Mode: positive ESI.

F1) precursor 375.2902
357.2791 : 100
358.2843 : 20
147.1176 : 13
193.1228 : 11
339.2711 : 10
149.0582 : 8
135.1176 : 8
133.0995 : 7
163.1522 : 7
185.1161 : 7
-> Ion formula C24H39O3+; adduct and structure open. Class: Steroids and steroid derivatives. (p = 1.00). Eluted at 5.5 min.
Peak assignments: 357.2791 = C24H37O2+ (H2O lost) | 193.1228 = C12H17O2+ | 147.1176 = C11H15+ | 135.1176 = C10H15+

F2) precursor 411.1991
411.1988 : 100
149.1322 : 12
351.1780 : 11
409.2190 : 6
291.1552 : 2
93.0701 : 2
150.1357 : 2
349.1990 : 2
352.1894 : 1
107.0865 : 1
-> Ion C19H32NaO8+, likely [M+Na]+ of C19H32O8; structure open. Class: Carboxylic acids and derivatives. (p = 0.98). Eluted at 5.4 min.
Peak assignments: 411.1988 = C19H32NaO8+ (precursor) | 352.1894 = C19H28O6+• | 351.1780 = C17H28NaO6+ (C2H4O2 lost) | 349.1990 = C18H30NaO5+ (CH2O3 lost) | 149.1322 = C11H17+ | 93.0701 = C7H9+

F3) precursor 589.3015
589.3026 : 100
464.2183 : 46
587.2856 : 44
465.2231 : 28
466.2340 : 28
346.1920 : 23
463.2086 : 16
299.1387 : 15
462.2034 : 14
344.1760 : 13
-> Ion C33H41N4O6+, likely [M+H]+ of C33H40N4O6; structure open. Class: Tetrapyrroles and derivatives. (p = 0.97). Eluted at 4.3 min.
Peak assignments: 589.3026 = C33H41N4O6+ (precursor) | 466.2340 = C26H32N3O5+ | 464.2183 = C26H30N3O5+ | 463.2086 = C26H29N3O5+• | 462.2034 = C26H28N3O5+ | 346.1920 = C22H24N3O+ | 344.1760 = C22H22N3O+ | 299.1387 = C17H19N2O3+
Structure candidates for C33H40N4O6 [M+H]+, most likely first: CC=C1C(=Cc2[nH]c(C=C3N=C(CC4NC(=O)C(CC)=C4C)C(C)=C3CCC(=O)O)c(CCC(=O)O)c2C)NC(=O)C1C (in silico) 11% | not listed 89%

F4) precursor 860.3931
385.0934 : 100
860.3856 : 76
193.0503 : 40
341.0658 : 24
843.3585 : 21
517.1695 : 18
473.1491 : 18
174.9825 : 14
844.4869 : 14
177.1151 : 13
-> Not annotated. Eluted at 4.7 min.

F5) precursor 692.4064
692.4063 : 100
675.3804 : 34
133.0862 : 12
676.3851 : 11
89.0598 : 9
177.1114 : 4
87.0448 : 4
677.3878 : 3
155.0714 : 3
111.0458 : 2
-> Ion C30H62NO16+, likely [M+NH4]+ of C30H58O16; structure open. (p = 0.92). Eluted at 3.2 min.
Peak assignments: 692.4063 = C30H62NO16+ (precursor) | 675.3804 = C30H59O16+ (NH3 lost) | 177.1114 = C8H17O4+ | 89.0598 = C4H9O2+ | 87.0448 = C4H7O2+
Structure candidates for C30H58O16 [M+NH4]+, most likely first: OCCOCCOCCOCCOCCOCCOC1COC2C(OCCOCCOCCOCCOCCOCCO)COC12 (in silico) 8% | O=C(O)CCCCC(=O)OCCOCCOCCOCCOCCOCCOCCOCCOCCOCCOCCOCCO 4% | O=C(CCCCC(=O)OCCOCCOCCOCCOCCOCCO)OCCOCCOCCOCCOCCOCCO (in silico) 3% | not listed 85%

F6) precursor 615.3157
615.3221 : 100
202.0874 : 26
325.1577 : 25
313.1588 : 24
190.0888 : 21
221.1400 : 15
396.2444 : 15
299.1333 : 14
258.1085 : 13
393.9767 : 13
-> Unassigned. Eluted at 4.8 min.

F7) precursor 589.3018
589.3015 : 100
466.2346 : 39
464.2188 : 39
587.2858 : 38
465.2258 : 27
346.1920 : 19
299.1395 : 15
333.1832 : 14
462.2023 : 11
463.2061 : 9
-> Ion C33H41N4O6+, likely [M+H]+ of C33H40N4O6; structure open. Class: Tetrapyrroles and derivatives. (p = 0.98). Eluted at 4.3 min.
Peak assignments: 589.3015 = C33H41N4O6+ (precursor) | 466.2346 = C26H32N3O5+ | 464.2188 = C26H30N3O5+ | 462.2023 = C26H28N3O5+ | 346.1920 = C22H24N3O+ | 333.1832 = C21H23N3O+• | 299.1395 = C17H19N2O3+
Structure candidates for C33H40N4O6 [M+H]+, most likely first: CC=C1C(=Cc2[nH]c(C=C3N=C(CC4NC(=O)C(CC)=C4C)C(C)=C3CCC(=O)O)c(CCC(=O)O)c2C)NC(=O)C1C (in silico) 11% | not listed 89%

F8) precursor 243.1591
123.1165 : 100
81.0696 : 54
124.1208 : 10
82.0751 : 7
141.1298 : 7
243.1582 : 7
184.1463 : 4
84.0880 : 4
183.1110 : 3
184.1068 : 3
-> Ion C13H23O4+, likely [M+H]+ of C13H22O4; structure open. (p = 0.92). Eluted at 5.1 min.
Peak assignments: 243.1582 = C13H23O4+ (precursor) | 123.1165 = C9H15+ | 81.0696 = C6H9+

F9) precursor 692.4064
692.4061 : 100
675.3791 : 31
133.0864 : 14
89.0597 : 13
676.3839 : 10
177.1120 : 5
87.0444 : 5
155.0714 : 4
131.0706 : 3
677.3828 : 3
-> Ion C30H62NO16+, likely [M+NH4]+ of C30H58O16; structure open. (p = 0.91). Eluted at 3.2 min.
Peak assignments: 692.4061 = C30H62NO16+ (precursor) | 675.3791 = C30H59O16+ (NH3 lost) | 177.1120 = C8H17O4+ | 131.0706 = C6H11O3+ | 89.0597 = C4H9O2+ | 87.0444 = C4H7O2+
Structure candidates for C30H58O16 [M+NH4]+, most likely first: OCCOCCOCCOCCOCCOCCOC1COC2C(OCCOCCOCCOCCOCCOCCO)COC12 (in silico) 8% | O=C(O)CCCCC(=O)OCCOCCOCCOCCOCCOCCOCCOCCOCCOCCOCCOCCO 4% | O=C(CCCCC(=O)OCCOCCOCCOCCOCCOCCO)OCCOCCOCCOCCOCCOCCO (in silico) 3% | not listed 85%

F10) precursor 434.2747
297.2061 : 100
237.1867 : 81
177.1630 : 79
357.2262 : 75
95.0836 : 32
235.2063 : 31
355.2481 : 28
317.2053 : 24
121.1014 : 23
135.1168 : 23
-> Ion C21H40NO8+, likely [M+NH4]+ of C21H36O8; structure open. Class: Carboxylic acids and derivatives. (p = 0.95). Eluted at 5.8 min.
Peak assignments: 357.2262 = C19H33O6+ (C2H7NO2 lost) | 355.2481 = C20H35O5+ (CH5NO3 lost) | 297.2061 = C17H29O4+ | 235.2063 = C16H27O+ | 177.1630 = C13H21+ | 135.1168 = C10H15+ | 121.1014 = C9H13+
Structure candidates for C21H36O8 [M+NH4]+, most likely first: [7-acetyloxy-4,4-bis(3-acetyloxypropyl)heptyl] acetate, CC(=O)OCCCC(CCCOC(C)=O)(CCCOC(C)=O)CCCOC(C)=O 7% | [(2S,3S,4R)-2,3,4-triacetyloxytridecyl] acetate, CCCCCCCCCC(OC(C)=O)C(OC(C)=O)C(COC(C)=O)OC(C)=O 5% | not listed 88%

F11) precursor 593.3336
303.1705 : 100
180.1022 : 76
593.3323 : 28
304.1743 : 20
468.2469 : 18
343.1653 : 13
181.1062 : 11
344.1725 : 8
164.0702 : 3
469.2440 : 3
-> Ion C33H45N4O6+, likely [M+H]+ of C33H44N4O6; structure open. Class: Tetrapyrroles and derivatives. (p = 0.99). Eluted at 4.9 min.
Peak assignments: 593.3323 = C33H45N4O6+ (precursor) | 343.1653 = C19H23N2O4+ | 303.1705 = C17H23N2O3+ | 180.1022 = C10H14NO2+
Structure candidates for C33H44N4O6 [M+H]+, most likely first: Urobilinogen, CCC1=C(C)C(Cc2[nH]c(Cc3[nH]c(CC4NC(=O)C(C)=C4CC)c(C)c3CCC(=O)O)c(CCC(=O)O)c2C)NC1=O 47% | CCC1=C(C)C(Cc2[nH]c(Cc3[nH]c(CC4NC(=O)C(CC)=C4C)c(C)c3CCC(=O)O)c(CCC(=O)O)c2C)NC1=O 14% | not listed 39%

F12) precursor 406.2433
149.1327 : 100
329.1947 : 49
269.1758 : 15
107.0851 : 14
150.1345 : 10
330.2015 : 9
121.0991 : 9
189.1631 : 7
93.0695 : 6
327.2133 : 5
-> Ion C19H36NO8+, likely [M+NH4]+ of C19H32O8; structure open. Class: Carboxylic acids and derivatives. (p = 0.97). Eluted at 5.3 min.
Peak assignments: 329.1947 = C17H29O6+ (C2H7NO2 lost) | 269.1758 = C15H25O4+ | 189.1631 = C14H21+ | 149.1327 = C11H17+ | 107.0851 = C8H11+ | 93.0695 = C7H9+

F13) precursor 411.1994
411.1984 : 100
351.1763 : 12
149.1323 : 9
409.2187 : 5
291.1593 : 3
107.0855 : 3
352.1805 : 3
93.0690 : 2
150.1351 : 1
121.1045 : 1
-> Ion C19H32NaO8+, likely [M+Na]+ of C19H32O8; structure open. Class: Carboxylic acids and derivatives. (p = 0.99). Eluted at 5.4 min.
Peak assignments: 411.1984 = C19H32NaO8+ (precursor) | 351.1763 = C17H28NaO6+ (C2H4O2 lost) | 291.1593 = C17H23O4+ | 149.1323 = C11H17+ | 107.0855 = C8H11+ | 93.0690 = C7H9+

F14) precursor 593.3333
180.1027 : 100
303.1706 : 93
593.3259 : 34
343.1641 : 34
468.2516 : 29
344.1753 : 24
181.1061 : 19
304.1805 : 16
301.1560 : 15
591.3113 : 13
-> Ion C33H45N4O6+, likely [M+H]+ of C33H44N4O6; structure open. Class: Tetrapyrroles and derivatives. (p = 0.95). Eluted at 4.8 min.
Peak assignments: 468.2516 = C31H34NO3+ | 344.1753 = C22H22N3O+ | 343.1641 = C19H23N2O4+ | 304.1805 = C20H22N3+ | 303.1706 = C17H23N2O3+ | 301.1560 = C20H19N3+• | 180.1027 = C10H14NO2+
Structure candidates for C33H44N4O6 [M+H]+, most likely first: Urobilinogen, CCC1=C(C)C(Cc2[nH]c(Cc3[nH]c(CC4NC(=O)C(C)=C4CC)c(C)c3CCC(=O)O)c(CCC(=O)O)c2C)NC1=O 47% | CCC1=C(C)C(Cc2[nH]c(Cc3[nH]c(CC4NC(=O)C(CC)=C4C)c(C)c3CCC(=O)O)c(CCC(=O)O)c2C)NC1=O 14% | not listed 39%

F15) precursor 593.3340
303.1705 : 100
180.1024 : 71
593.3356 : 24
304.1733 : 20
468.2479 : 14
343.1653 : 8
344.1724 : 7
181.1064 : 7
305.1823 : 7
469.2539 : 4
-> Ion C33H45N4O6+, likely [M+H]+ of C33H44N4O6; structure open. Class: Tetrapyrroles and derivatives. (p = 0.99). Eluted at 4.9 min.
Peak assignments: 593.3356 = C33H45N4O6+ (precursor) | 468.2479 = C26H34N3O5+ | 343.1653 = C19H23N2O4+ | 305.1823 = C12H25N4O5+ | 303.1705 = C17H23N2O3+ | 180.1024 = C10H14NO2+
Structure candidates for C33H44N4O6 [M+H]+, most likely first: Urobilinogen, CCC1=C(C)C(Cc2[nH]c(Cc3[nH]c(CC4NC(=O)C(C)=C4CC)c(C)c3CCC(=O)O)c(CCC(=O)O)c2C)NC1=O 47% | CCC1=C(C)C(Cc2[nH]c(Cc3[nH]c(CC4NC(=O)C(CC)=C4C)c(C)c3CCC(=O)O)c(CCC(=O)O)c2C)NC1=O 14% | not listed 39%

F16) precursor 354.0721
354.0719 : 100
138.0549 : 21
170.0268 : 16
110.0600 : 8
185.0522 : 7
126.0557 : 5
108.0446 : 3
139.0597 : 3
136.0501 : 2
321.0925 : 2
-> C15H13F2N3O3S, seen as [M+H]+. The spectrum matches 4'-O-Demethyl pantoprazole sulfide, COc1c(CSc2nc3ccc(OC(F)F)cc3[nH]2)[nH]ccc1=O (MSI level 2). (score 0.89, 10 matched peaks). Eluted at 3.6 min.
Peak assignments: 354.0719 = C15H14F2N3O3S+ (precursor) | 185.0522 = C8H7F2N2O+ (*c1nc2ccc(OC(F)F)cc2[nH]1) | 170.0268 = C7H8NO2S+ (*SCc1[nH]ccc(=O)c1OC) | 138.0549 = C7H8NO2+ (*Cc1[nH]ccc(=O)c1OC) | 110.0600 = C6H8NO+

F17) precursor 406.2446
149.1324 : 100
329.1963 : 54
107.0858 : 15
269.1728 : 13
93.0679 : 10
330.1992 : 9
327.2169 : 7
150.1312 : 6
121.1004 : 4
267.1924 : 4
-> Ion C19H36NO8+, likely [M+NH4]+ of C19H32O8; structure open. Class: Carboxylic acids and derivatives. (p = 0.98). Eluted at 5.4 min.
Peak assignments: 329.1963 = C17H29O6+ (C2H7NO2 lost) | 327.2169 = C18H31O5+ (CH5NO3 lost) | 149.1324 = C11H17+ | 121.1004 = C9H13+ | 107.0858 = C8H11+

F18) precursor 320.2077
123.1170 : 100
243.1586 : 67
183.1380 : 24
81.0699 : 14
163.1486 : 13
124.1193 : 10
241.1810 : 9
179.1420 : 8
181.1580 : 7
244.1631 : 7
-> Ion C15H30NO6+, likely [M+NH4]+ of C15H26O6; structure open. (p = 0.98). Eluted at 5.1 min.
Peak assignments: 243.1586 = C13H23O4+ (C2H7NO2 lost) | 183.1380 = C11H19O2+ | 181.1580 = C12H21O+ | 163.1486 = C12H19+ | 123.1170 = C9H15+ | 81.0699 = C6H9+

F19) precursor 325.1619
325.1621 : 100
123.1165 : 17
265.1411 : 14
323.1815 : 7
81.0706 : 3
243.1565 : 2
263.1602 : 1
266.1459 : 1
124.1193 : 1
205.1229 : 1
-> Ion C15H26NaO6+, likely [M+Na]+ of C15H26O6; structure open. (p = 0.98). Eluted at 5.1 min.
Peak assignments: 325.1621 = C15H26NaO6+ (precursor) | 265.1411 = C13H22NaO4+ (C2H4O2 lost) | 243.1565 = C11H24NaO4+ (C4H2O2 lost) | 205.1229 = C13H17O2+ | 123.1165 = C9H15+ | 81.0706 = C6H9+
Structure candidates for C15H26O6 [M+Na]+, most likely first: 2,2-bis(acetyloxymethyl)heptyl acetate, CCCCCC(COC(C)=O)(COC(C)=O)COC(C)=O 8% | (3,6-diacetyloxy-2,4-dimethylheptyl) acetate, CC(=O)OCC(C)C(OC(C)=O)C(C)CC(C)OC(C)=O 8% | not listed 84%

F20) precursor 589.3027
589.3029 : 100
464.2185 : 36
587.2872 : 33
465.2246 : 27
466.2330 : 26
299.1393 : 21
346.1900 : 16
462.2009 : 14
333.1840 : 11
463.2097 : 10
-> Ion C33H41N4O6+, likely [M+H]+ of C33H40N4O6; structure open. Class: Tetrapyrroles and derivatives. (p = 0.97). Eluted at 4.4 min.
Peak assignments: 589.3029 = C33H41N4O6+ (precursor) | 466.2330 = C26H32N3O5+ | 465.2246 = C26H31N3O5+• | 464.2185 = C26H30N3O5+ | 462.2009 = C26H28N3O5+ | 346.1900 = C22H24N3O+ | 333.1840 = C23H25O2+ | 299.1393 = C17H19N2O3+
Structure candidates for C33H40N4O6 [M+H]+, most likely first: CC=C1C(=Cc2[nH]c(C=C3N=C(CC4NC(=O)C(CC)=C4C)C(C)=C3CCC(=O)O)c(CCC(=O)O)c2C)NC(=O)C1C (in silico) 11% | not listed 89%

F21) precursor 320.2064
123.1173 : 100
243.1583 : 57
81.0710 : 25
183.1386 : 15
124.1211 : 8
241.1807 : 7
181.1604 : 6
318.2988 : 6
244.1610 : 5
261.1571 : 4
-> Ion C15H30NO6+, likely [M+NH4]+ of C15H26O6; structure open. (p = 0.98). Eluted at 5.2 min.
Peak assignments: 243.1583 = C13H23O4+ (C2H7NO2 lost) | 241.1807 = C14H25O3+ (CH5NO3 lost) | 183.1386 = C11H19O2+ | 123.1173 = C9H15+

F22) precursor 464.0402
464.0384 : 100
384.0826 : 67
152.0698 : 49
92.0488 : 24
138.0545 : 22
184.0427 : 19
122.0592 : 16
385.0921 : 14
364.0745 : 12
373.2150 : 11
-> Level 4: C17H9F3N7O4S+. Eluted at 3.2 min.
Peak assignments: 464.0384 = C17H9F3N7O4S+ (precursor) | 384.0826 = C17H9F3N7O+ (SO3 lost) | 364.0745 = C17H8F2N7O+ (HFO3S lost) | 184.0427 = C6H4F2N5+ | 92.0488 = C6H6N+

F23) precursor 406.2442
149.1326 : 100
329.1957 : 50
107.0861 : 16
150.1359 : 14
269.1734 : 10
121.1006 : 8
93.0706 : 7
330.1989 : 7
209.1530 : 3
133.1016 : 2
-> Ion C19H36NO8+, likely [M+NH4]+ of C19H32O8; structure open. Class: Carboxylic acids and derivatives. (p = 0.99). Eluted at 5.4 min.
Peak assignments: 329.1957 = C17H29O6+ (C2H7NO2 lost) | 149.1326 = C11H17+ | 121.1006 = C9H13+ | 107.0861 = C8H11+ | 93.0706 = C7H9+

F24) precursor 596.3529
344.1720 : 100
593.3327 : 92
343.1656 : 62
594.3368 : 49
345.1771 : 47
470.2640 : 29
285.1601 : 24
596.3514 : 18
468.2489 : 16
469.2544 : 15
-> No annotation. Eluted at 3.9 min.

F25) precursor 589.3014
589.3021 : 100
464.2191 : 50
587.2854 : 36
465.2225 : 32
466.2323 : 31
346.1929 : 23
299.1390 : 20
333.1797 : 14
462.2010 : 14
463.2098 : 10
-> Ion C33H41N4O6+, likely [M+H]+ of C33H40N4O6; structure open. Class: Tetrapyrroles and derivatives. (p = 0.97). Eluted at 4.3 min.
Peak assignments: 589.3021 = C33H41N4O6+ (precursor) | 466.2323 = C26H32N3O5+ | 464.2191 = C26H30N3O5+ | 462.2010 = C26H28N3O5+ | 346.1929 = C24H26O2+• | 333.1797 = C18H25N2O4+ | 299.1390 = C17H19N2O3+
Structure candidates for C33H40N4O6 [M+H]+, most likely first: CC=C1C(=Cc2[nH]c(C=C3N=C(CC4NC(=O)C(CC)=C4C)C(C)=C3CCC(=O)O)c(CCC(=O)O)c2C)NC(=O)C1C (in silico) 11% | not listed 89%

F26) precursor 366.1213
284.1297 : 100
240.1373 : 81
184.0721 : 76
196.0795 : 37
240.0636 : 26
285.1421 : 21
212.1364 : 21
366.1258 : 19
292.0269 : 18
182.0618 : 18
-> Unknown. Eluted at 4.9 min.

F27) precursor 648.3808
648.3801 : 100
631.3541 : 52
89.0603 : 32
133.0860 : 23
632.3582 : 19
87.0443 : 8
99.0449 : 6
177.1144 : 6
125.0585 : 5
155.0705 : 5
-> Ion C28H58NO15+, likely [M+NH4]+ of C28H54O15; structure open. (p = 0.92). Eluted at 3.1 min.
Peak assignments: 648.3801 = C28H58NO15+ (precursor) | 631.3541 = C28H55O15+ (NH3 lost) | 177.1144 = C11H15NO+• | 155.0705 = C8H11O3+ | 99.0449 = C5H7O2+ | 89.0603 = C4H9O2+ | 87.0443 = C4H7O2+
Structure candidates for C28H54O15 [M+NH4]+, most likely first: OCCOCCOCCOCCOCCOCCOC1COC2C(OCCOCCOCCOCCOCCO)COC12 (in silico) 8% | O=C(O)CCCCC(=O)OCCOCCOCCOCCOCCOCCOCCOCCOCCOCCOCCO 5% | not listed 87%

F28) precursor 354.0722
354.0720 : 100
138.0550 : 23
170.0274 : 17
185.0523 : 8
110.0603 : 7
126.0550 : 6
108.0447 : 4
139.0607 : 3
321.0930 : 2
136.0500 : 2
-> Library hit: 4'-O-Demethyl pantoprazole sulfide; C15H13F2N3O3S; [M+H]+; COc1c(CSc2nc3ccc(OC(F)F)cc3[nH]2)[nH]ccc1=O. Eluted at 3.6 min.
Peak assignments: 354.0720 = C15H14F2N3O3S+ (precursor) | 321.0930 = C15H13F2N3O3+• | 185.0523 = C8H7F2N2O+ (*c1nc2ccc(OC(F)F)cc2[nH]1) | 138.0550 = C7H8NO2+ (*Cc1[nH]ccc(=O)c1OC) | 126.0550 = C6H8NO2+ (*c1[nH]ccc(=O)c1OC)

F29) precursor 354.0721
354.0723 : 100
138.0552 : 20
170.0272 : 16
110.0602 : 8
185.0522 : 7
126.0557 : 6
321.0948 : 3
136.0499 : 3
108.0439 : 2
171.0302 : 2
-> Putatively 4'-O-Demethyl pantoprazole sulfide (C15H13F2N3O3S, [M+H]+): COc1c(CSc2nc3ccc(OC(F)F)cc3[nH]2)[nH]ccc1=O. Eluted at 3.6 min.
Peak assignments: 354.0723 = C15H14F2N3O3S+ (precursor) | 185.0522 = C8H7F2N2O+ (*c1nc2ccc(OC(F)F)cc2[nH]1) | 108.0439 = C6H6NO+

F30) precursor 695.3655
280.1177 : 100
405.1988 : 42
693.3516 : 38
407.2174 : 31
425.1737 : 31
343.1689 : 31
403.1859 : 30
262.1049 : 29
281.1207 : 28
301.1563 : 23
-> Not annotated. Eluted at 4.3 min.

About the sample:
Source: Homo sapiens
MS platform: maXis
Study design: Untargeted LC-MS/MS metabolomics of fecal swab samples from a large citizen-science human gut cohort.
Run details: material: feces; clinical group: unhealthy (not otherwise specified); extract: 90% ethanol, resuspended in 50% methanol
Project: AmericanGut3K dataset
Repository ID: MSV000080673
